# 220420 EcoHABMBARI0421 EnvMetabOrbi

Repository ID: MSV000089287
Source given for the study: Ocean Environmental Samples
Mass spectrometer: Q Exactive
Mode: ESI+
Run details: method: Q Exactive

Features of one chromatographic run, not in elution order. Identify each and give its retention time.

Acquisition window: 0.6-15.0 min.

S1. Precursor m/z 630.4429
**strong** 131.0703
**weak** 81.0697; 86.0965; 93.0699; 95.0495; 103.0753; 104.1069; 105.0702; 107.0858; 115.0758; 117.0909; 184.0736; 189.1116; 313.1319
C30H64NO12+; most likely C30H60O12 as [M+NH4]+. No structure assigned. (p = 0.93). Retention time: 9.1 min.
Peak assignments: 103.0753 C5H11O2+; 117.0909 C6H13O2+; 131.0703 C6H11O3+; 184.0736 C9H12O4+•
Chance of each structure for C30H60O12 [M+NH4]+: CC(O)COC(C)COC(C)COC(C)COC(C)COC(C)COC(C)COC(C)COC(C)COC(C)C(=O)O (in silico): 9%; CC(O)COC(C)COC(C)COC(C)COC(C)COC(C)COC(C)COC(C)COC(C)COCCC(=O)O: 6%; something else: 85%

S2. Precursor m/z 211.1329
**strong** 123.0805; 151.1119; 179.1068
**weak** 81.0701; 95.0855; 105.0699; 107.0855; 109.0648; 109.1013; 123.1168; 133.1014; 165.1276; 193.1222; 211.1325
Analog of Methyl jasmonate (CCC=CCC1C(=O)CCC1CC(=O)OC); mass difference -14.0157, -CH2. Likely C12H18O3, observed as [M+H]+. Treat the relationship as a lead only. Retention time: 8.6 min.
Peak assignments: 81.0701 C6H9+; 95.0855 C7H11+; 105.0699 C8H9+; 107.0855 C8H11+; 109.0648 C7H9O+; 109.1013 C8H13+; 123.0805 C8H11O+ loss of C4H8O2; 123.1168 C9H15+ loss of C3H4O3; 133.1014 C10H13+ loss of C2H6O3; 151.1119 C10H15O+ loss of C2H4O2; 165.1276 C11H17O+ loss of CH2O2; 179.1068 C11H15O2+ loss of CH4O; 193.1222 C12H17O2+ loss of H2O; 211.1325 C12H19O3+ precursor

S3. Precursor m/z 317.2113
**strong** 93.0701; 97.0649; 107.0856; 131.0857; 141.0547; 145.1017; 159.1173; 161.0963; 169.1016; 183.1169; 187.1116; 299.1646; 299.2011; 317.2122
Ion formula C20H29O3+; adduct and structure open. (p = 1.00). Retention time: 7.7 min.
Peak assignments: 93.0701 C7H9+; 97.0649 C6H9O+; 107.0856 C8H11+; 131.0857 C10H11+; 141.0547 C7H9O3+; 145.1017 C11H13+; 159.1173 C12H15+; 161.0963 C11H13O+; 169.1016 C13H13+; 183.1169 C14H15+; 187.1116 C13H15O+; 299.2011 C20H27O2+ loss of H2O; 317.2122 C20H29O3+ precursor
Chance of each structure for C20H28O3 [M+H]+: CC(C)c1ccc2c(c1)C(O)CC1C(C)(C(=O)O)CCCC21C: 8%; CCC=CC=COC=CC=CCC=CCC=CCCCC(=O)O: 4%; something else: 88%

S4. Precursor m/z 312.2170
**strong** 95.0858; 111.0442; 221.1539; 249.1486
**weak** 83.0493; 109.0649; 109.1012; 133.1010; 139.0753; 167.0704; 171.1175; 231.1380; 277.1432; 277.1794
C17H30NO4+; most likely C17H26O4 as [M+NH4]+. No structure assigned. (p = 0.86). Retention time: 8.6 min.
Peak assignments: 83.0493 C5H7O+; 95.0858 C7H11+; 109.0649 C7H9O+; 109.1012 C8H13+; 111.0442 C6H7O2+; 133.1010 C10H13+; 139.0753 C8H11O2+; 167.0704 C9H11O3+; 171.1175 C13H15+; 221.1539 C14H21O2+ loss of C3H9NO2; 231.1380 C15H19O2+ loss of C2H11NO2; 249.1486 C15H21O3+ loss of C2H9NO; 277.1794 C17H25O3+ loss of H2O + NH3

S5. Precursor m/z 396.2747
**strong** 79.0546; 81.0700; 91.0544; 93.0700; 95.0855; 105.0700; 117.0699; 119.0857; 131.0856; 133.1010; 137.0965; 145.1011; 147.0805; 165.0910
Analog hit: 7-hydroxy-1,4a-dimethyl-9-oxo-7-propan-2-yl-2,3,4,4b,5,6,10,10a-octahydrophenanthrene-1-carboxylic acid | CC(C)C1(O)C=C2C(=O)CC3C(C)(C(=O)O)CCCC3(C)C2CC1 | [M+NH4]+ | delta +44.0262 | +C2H4O. That gives C22H34O5 ([M+NH4]+). Treat the relationship as a lead only. Retention time: 8.7 min.
Peak assignments: 79.0546 C6H7+; 81.0700 C6H9+; 91.0544 C7H7+; 93.0700 C7H9+; 95.0855 C7H11+; 105.0700 C8H9+; 117.0699 C9H9+; 119.0857 C9H11+; 131.0856 C10H11+; 133.1010 C10H13+; 137.0965 C9H13O+; 145.1011 C11H13+; 147.0805 C10H11O+; 165.0910 C10H13O2+

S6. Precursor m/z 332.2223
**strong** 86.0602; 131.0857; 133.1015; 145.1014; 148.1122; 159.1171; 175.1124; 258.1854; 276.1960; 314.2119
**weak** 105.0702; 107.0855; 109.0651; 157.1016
Ion formula C20H30NO3+; adduct and structure open. (p = 0.99). Retention time: 7.4 min.
Peak assignments: 86.0602 C4H8NO+; 105.0702 C8H9+; 107.0855 C8H11+; 109.0651 C7H9O+; 131.0857 C10H11+; 133.1015 C10H13+; 145.1014 C11H13+; 148.1122 C10H14N+; 157.1016 C12H13+; 159.1171 C12H15+; 175.1124 C12H15O+; 258.1854 C17H24NO+ loss of C3H6O2; 276.1960 C17H26NO2+ loss of C3H4O; 314.2119 C20H28NO2+ loss of H2O

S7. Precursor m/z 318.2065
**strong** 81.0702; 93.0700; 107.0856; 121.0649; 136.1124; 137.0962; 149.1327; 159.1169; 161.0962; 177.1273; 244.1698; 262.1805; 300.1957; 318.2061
Ion formula C19H28NO3+; adduct and structure open. (p = 0.99). Retention time: 7.1 min.
Peak assignments: 81.0702 C6H9+; 93.0700 C7H9+; 107.0856 C8H11+; 121.0649 C8H9O+; 136.1124 C9H14N+; 137.0962 C9H13O+; 149.1327 C11H17+; 159.1169 C12H15+; 161.0962 C11H13O+; 177.1273 C12H17O+; 244.1698 C16H22NO+ loss of C3H6O2; 262.1805 C16H24NO2+ loss of C3H4O; 300.1957 C19H26NO2+ loss of H2O; 318.2061 C19H28NO3+ precursor

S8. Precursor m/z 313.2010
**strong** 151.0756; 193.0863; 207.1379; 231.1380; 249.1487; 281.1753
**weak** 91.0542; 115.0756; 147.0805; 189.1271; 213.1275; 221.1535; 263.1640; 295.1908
Ion formula C17H29O5+; adduct and structure open. (p = 0.93). Retention time: 7.6 min.
Peak assignments: 91.0542 C7H7+; 115.0756 C6H11O2+; 147.0805 C10H11O+; 151.0756 C9H11O2+; 207.1379 C13H19O2+; 213.1275 C15H17O+; 221.1535 C14H21O2+ loss of C3H8O3; 231.1380 C15H19O2+ loss of C2H10O3; 249.1487 C15H21O3+ loss of C2H8O2; 263.1640 C16H23O3+ loss of CH6O2; 281.1753 C16H25O4+ loss of CH4O; 295.1908 C17H27O4+ loss of H2O

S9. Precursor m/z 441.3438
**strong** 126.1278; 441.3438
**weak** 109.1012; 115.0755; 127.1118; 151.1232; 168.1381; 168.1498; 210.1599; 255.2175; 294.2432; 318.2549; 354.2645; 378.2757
C23H45N4O4+; most likely C23H44N4O4 as [M+H]+. No structure assigned. (p = 0.75). Retention time: 7.2 min.
Peak assignments: 109.1012 C8H13+; 115.0755 C6H11O2+; 126.1278 C8H16N+; 127.1118 C8H15O+; 151.1232 C9H15N2+; 168.1381 C10H18NO+; 168.1498 C9H18N3+; 210.1599 C11H20N3O+; 255.2175 C13H27N4O+; 294.2432 C18H32NO2+; 318.2549 C21H34O2+•; 354.2645 C20H36NO4+ loss of C3H9N3; 378.2757 C21H36N3O3+ loss of C2H9NO; 441.3438 C23H45N4O4+ precursor

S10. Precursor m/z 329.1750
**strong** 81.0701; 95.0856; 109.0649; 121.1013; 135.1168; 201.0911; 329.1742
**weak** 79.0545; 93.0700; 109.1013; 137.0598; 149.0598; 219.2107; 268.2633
Ion formula C20H25O4+; adduct and structure open. (p = 0.99). Retention time: 10.0 min.
Peak assignments: 79.0545 C6H7+; 81.0701 C6H9+; 93.0700 C7H9+; 95.0856 C7H11+; 109.0649 C7H9O+; 109.1013 C8H13+; 121.1013 C9H13+; 135.1168 C10H15+; 137.0598 C8H9O2+; 149.0598 C9H9O2+; 201.0911 C13H13O2+; 329.1742 C20H25O4+ precursor

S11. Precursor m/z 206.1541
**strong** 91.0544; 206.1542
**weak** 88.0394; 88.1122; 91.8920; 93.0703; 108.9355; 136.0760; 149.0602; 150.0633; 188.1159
C13H20NO+; most likely C13H19NO as [M+H]+. No structure assigned. Class: Benzene and substituted derivatives. (p = 0.99). Retention time: 8.3 min.
Peak assignments: 88.1122 C5H14N+; 91.0544 C7H7+; 93.0703 C7H9+; 136.0760 C8H10NO+ loss of C5H10; 206.1542 C13H20NO+ precursor
Chance of each structure for C13H19NO [M+H]+: N-pentyl-2-phenylacetamide, CCCCCNC(=O)Cc1ccccc1: 9%; N-(2-methylbutyl)-2-phenylacetamide, CCC(C)CNC(=O)Cc1ccccc1: 7%; something else: 84%

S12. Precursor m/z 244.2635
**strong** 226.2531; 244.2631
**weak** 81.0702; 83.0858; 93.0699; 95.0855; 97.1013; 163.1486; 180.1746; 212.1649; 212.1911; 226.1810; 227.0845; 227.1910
C15H34NO+; most likely C15H33NO as [M+H]+. No structure assigned. (p = 0.95). Retention time: 9.2 min.
Peak assignments: 81.0702 C6H9+; 83.0858 C6H11+; 95.0855 C7H11+; 97.1013 C7H13+; 226.2531 C15H32N+ loss of H2O; 244.2631 C15H34NO+ precursor

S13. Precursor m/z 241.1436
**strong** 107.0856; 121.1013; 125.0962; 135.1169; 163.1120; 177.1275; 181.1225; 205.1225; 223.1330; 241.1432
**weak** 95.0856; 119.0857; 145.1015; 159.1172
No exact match. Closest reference: 3-Butylidene-6,7-dihydroxy-4,5,6,7-tetrahydro-2-benzofuran-1(3H)-one, CCC=Cc1oc(O)c2c1CCC(O)C2O ([M+H]+ 225.1121), shifted by +16.0313 (+CH4). So [M+H]+ of C13H20O4. The scaffold is a hypothesis. Retention time: 8.0 min.
Peak assignments: 95.0856 C7H11+; 107.0856 C8H11+; 119.0857 C9H11+; 121.1013 C9H13+; 125.0962 C8H13O+; 135.1169 C10H15+; 145.1015 C11H13+ loss of C2H8O4; 159.1172 C12H15+ loss of CH6O4; 163.1120 C11H15O+ loss of C2H6O3; 177.1275 C12H17O+ loss of CH2O2 + H2O; 181.1225 C11H17O2+ loss of C2H4O2; 205.1225 C13H17O2+ loss of 2 H2O; 223.1330 C13H19O3+ loss of H2O; 241.1432 C13H21O4+ precursor

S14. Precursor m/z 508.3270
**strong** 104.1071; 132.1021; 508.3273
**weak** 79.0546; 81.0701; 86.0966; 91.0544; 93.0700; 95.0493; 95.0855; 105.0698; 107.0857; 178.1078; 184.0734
Ion formula C28H46NO7+; adduct and structure open. (p = 0.93). Retention time: 9.3 min.
Peak assignments: 86.0966 C5H12N+; 104.1071 C5H14NO+; 132.1021 C6H14NO2+; 508.3273 C28H46NO7+ precursor

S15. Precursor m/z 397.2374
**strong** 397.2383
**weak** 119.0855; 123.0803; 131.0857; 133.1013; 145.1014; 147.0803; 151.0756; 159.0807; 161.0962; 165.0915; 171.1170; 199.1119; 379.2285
Ion formula C25H33O4+; adduct and structure open. Class: Prenol lipids. (p = 1.00). Retention time: 7.1 min.
Peak assignments: 119.0855 C9H11+; 123.0803 C8H11O+; 131.0857 C10H11+; 133.1013 C10H13+; 145.1014 C11H13+; 147.0803 C10H11O+; 151.0756 C9H11O2+; 159.0807 C11H11O+; 161.0962 C11H13O+; 165.0915 C10H13O2+; 171.1170 C13H15+; 199.1119 C14H15O+; 397.2383 C25H33O4+ precursor

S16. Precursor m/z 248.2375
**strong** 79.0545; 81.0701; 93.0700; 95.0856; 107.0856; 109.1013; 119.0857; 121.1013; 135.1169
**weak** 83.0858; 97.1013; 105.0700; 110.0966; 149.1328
Ion formula C17H30N+; adduct and structure open. (p = 1.00). Retention time: 9.0 min.
Peak assignments: 79.0545 C6H7+; 81.0701 C6H9+; 83.0858 C6H11+; 93.0700 C7H9+; 95.0856 C7H11+; 97.1013 C7H13+; 105.0700 C8H9+; 107.0856 C8H11+; 109.1013 C8H13+; 110.0966 C7H12N+; 119.0857 C9H11+; 121.1013 C9H13+; 135.1169 C10H15+; 149.1328 C11H17+ loss of C6H13N

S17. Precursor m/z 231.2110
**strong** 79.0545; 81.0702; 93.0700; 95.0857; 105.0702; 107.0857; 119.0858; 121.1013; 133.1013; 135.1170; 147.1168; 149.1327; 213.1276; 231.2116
Ion formula C17H27+; adduct and structure open. (p = 1.00). Retention time: 9.0 min.
Peak assignments: 79.0545 C6H7+; 81.0702 C6H9+; 93.0700 C7H9+; 95.0857 C7H11+; 105.0702 C8H9+; 107.0857 C8H11+; 119.0858 C9H11+; 121.1013 C9H13+; 133.1013 C10H13+ loss of C7H14; 135.1170 C10H15+ loss of C7H12; 147.1168 C11H15+ loss of C6H12; 149.1327 C11H17+ loss of C6H10; 231.2116 C17H27+ precursor
Chance of each structure for C17H28O [M+H-H2O]+: OC1(C2CCC3CCCCC3C2)C2CCCCC21: 11%; 8-(cyclohepten-1-yl)spiro[4.5]decan-8-ol, OC1(C2=CCCCCC2)CCC2(CCCC2)CC1: 5%; di(cycloocten-1-yl)methanol, OC(C1=CCCCCCC1)C1=CCCCCCC1: 4%; something else: 80%

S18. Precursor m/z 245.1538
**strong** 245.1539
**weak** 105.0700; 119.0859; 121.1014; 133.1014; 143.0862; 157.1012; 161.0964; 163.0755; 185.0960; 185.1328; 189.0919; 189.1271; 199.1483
Ion formula C16H21O2+; adduct and structure open. Possibly formed in the source. (p = 1.00). Retention time: 10.1 min.
Peak assignments: 105.0700 C8H9+; 119.0859 C9H11+; 121.1014 C9H13+; 133.1014 C10H13+; 143.0862 C11H11+; 157.1012 C12H13+ loss of C4H8O2; 161.0964 C11H13O+ loss of C5H8O; 163.0755 C10H11O2+ loss of C6H10; 185.0960 C13H13O+ loss of C3H8O; 185.1328 C14H17+ loss of C2H4O2; 189.0919 C12H13O2+ loss of C4H8; 189.1271 C13H17O+ loss of C3H4O; 199.1483 C15H19+ loss of CH2O2; 245.1539 C16H21O2+ precursor

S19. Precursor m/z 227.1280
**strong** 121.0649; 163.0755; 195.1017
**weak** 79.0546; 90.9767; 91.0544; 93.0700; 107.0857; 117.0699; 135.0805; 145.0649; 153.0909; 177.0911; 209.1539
C12H19O4+; most likely C12H18O4 as [M+H]+. No structure assigned. (p = 0.98). Retention time: 8.6 min.
Peak assignments: 121.0649 C8H9O+; 135.0805 C9H11O+ loss of C3H8O3; 163.0755 C10H11O2+ loss of C2H8O2; 177.0911 C11H13O2+ loss of CH6O2; 195.1017 C11H15O3+ loss of CH4O

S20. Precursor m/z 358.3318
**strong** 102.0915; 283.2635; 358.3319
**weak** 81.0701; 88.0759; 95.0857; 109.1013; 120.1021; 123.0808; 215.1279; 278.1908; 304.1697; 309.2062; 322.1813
Ion formula C21H44NO3+; adduct and structure open. (p = 1.00). Retention time: 10.1 min.
Peak assignments: 283.2635 C18H35O2+ loss of C3H9NO; 358.3319 C21H44NO3+ precursor

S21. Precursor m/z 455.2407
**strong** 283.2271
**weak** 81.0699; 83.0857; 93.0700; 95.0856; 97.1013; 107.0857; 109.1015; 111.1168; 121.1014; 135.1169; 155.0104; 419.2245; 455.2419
Lipid LPG 14:1 (C20H39O9P, [M+H]+); chains and positions are not fixed. (p = 0.97). Retention time: 9.8 min.
Peak assignments: 83.0857 C6H11+; 97.1013 C7H13+; 111.1168 C8H15+; 283.2271 C17H31O3+; 455.2419 C20H40O9P+ precursor

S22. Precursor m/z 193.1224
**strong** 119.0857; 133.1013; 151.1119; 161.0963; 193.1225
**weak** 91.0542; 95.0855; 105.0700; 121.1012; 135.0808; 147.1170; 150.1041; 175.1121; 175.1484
Ion formula C12H17O2+; adduct and structure open. (p = 1.00). Retention time: 8.1 min.
Peak assignments: 91.0542 C7H7+; 95.0855 C7H11+ loss of C5H6O2; 105.0700 C8H9+ loss of C4H8O2; 119.0857 C9H11+ loss of C3H6O2; 121.1012 C9H13+ loss of C3H4O2; 133.1013 C10H13+ loss of C2H4O2; 135.0808 C9H11O+ loss of C3H6O; 147.1170 C11H15+ loss of CH2O2; 150.1041 C10H14O+•; 151.1119 C10H15O+ loss of C2H2O; 161.0963 C11H13O+ loss of CH4O; 175.1121 C12H15O+ loss of H2O; 193.1225 C12H17O2+ precursor

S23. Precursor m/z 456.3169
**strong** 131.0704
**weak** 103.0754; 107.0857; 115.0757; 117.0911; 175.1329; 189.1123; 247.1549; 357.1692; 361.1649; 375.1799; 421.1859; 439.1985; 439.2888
C21H46NO9+; most likely C21H42O9 as [M+NH4]+. No structure assigned. Class: Organooxygen compounds. (p = 0.97). Retention time: 7.0 min.
Peak assignments: 103.0754 C5H11O2+; 117.0911 C6H13O2+; 131.0704 C6H11O3+; 175.1329 C9H19O3+; 189.1123 C9H17O4+
Chance of each structure for C21H42O9 [M+NH4]+: CC(O)COC(C)COC(C)COC(C)COC(C)COC(C)COC(C)C(=O)O (in silico): 19%; CC(O)COC(C)COC(C)COC(C)COC(C)COC(C)COCCC(=O)O: 8%; something else: 73%

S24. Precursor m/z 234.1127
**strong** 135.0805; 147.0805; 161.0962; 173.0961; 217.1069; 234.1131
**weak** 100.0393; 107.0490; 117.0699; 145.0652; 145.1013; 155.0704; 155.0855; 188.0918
Ion formula C13H16NO3+; adduct and structure open. Class: Phenol ethers. (p = 1.00). Retention time: 8.0 min.
Peak assignments: 100.0393 C4H6NO2+; 107.0490 C7H7O+; 117.0699 C9H9+; 135.0805 C9H11O+ loss of C4H5NO2; 145.0652 C10H9O+ loss of C3H7NO2; 145.1013 C11H13+ loss of C2H3NO3; 147.0805 C10H11O+ loss of C3H5NO2; 155.0704 C8H11O3+ loss of C5H5N; 155.0855 C12H11+ loss of CH5NO3; 161.0962 C11H13O+ loss of C2H3NO2; 173.0961 C12H13O+ loss of CH3NO2; 234.1131 C13H16NO3+ precursor

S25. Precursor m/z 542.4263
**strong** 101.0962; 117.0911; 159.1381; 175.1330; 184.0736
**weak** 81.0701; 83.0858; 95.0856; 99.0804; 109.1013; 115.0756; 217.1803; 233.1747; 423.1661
C27H60NO9+; most likely C27H56O9 as [M+NH4]+. No structure assigned. (p = 0.95). Retention time: 10.1 min.
Peak assignments: 81.0701 C6H9+; 83.0858 C6H11+; 95.0856 C7H11+; 99.0804 C6H11O+; 101.0962 C6H13O+; 109.1013 C8H13+; 115.0756 C6H11O2+; 117.0911 C6H13O2+; 159.1381 C9H19O2+; 175.1330 C9H19O3+; 184.0736 C9H12O4+•; 217.1803 C12H25O3+; 233.1747 C12H25O4+
Chance of each structure for C27H56O9 [M+NH4]+: CCCOC(C)COC(C)COC(C)COC(C)COC(C)COC(C)COC(C)COC(C)CO: 17%; CC(O)COC(C)COC(C)COC(C)COC(C)COC(C)COC(C)COC(C)COC(C)C (in silico): 10%; something else: 73%

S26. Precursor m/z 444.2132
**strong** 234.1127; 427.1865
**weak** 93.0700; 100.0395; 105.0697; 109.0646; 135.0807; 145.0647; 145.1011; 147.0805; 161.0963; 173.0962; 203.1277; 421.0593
Ion formula C23H30N3O6+; adduct and structure open. Class: Benzene and substituted derivatives. (p = 1.00). Retention time: 7.9 min.
Peak assignments: 135.0807 C9H11O+; 161.0963 C11H13O+; 173.0962 C12H13O+; 234.1127 C13H16NO3+; 427.1865 C23H27N2O6+ loss of NH3

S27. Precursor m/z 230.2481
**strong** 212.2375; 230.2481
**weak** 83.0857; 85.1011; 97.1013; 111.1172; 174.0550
C14H32NO+; most likely C14H31NO as [M+H]+. No structure assigned. (p = 0.99). Retention time: 8.5 min.
Peak assignments: 83.0857 C6H11+; 97.1013 C7H13+; 212.2375 C14H30N+ loss of H2O; 230.2481 C14H32NO+ precursor

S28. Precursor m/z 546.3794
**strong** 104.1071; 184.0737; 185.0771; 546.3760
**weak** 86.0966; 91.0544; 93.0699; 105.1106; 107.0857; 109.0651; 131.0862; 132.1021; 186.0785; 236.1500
Level 3: LDGTS 22:6 | C32H51NO6 | [M+H]+. Double-bond position and branching are not determined. Retention time: 9.8 min.
Peak assignments: 91.0544 C7H7+; 93.0699 C7H9+; 107.0857 C8H11+; 109.0651 C7H9O+; 131.0862 C10H11+; 132.1021 C6H14NO2+; 236.1500 C10H22NO5+; 546.3760 C32H52NO6+ precursor

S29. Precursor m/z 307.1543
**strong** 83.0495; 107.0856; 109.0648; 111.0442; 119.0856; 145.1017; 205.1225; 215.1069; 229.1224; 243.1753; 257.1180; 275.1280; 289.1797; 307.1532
Ion formula C17H23O5+; adduct and structure open. (p = 1.00). Retention time: 8.4 min.
Peak assignments: 83.0495 C5H7O+; 107.0856 C8H11+; 109.0648 C7H9O+; 111.0442 C6H7O2+; 119.0856 C9H11+; 145.1017 C11H13+; 205.1225 C13H17O2+; 215.1069 C14H15O2+ loss of C3H8O3; 229.1224 C15H17O2+ loss of C2H6O3; 257.1180 C16H17O3+ loss of CH6O2; 275.1280 C16H19O4+ loss of CH4O; 307.1532 C17H23O5+ precursor
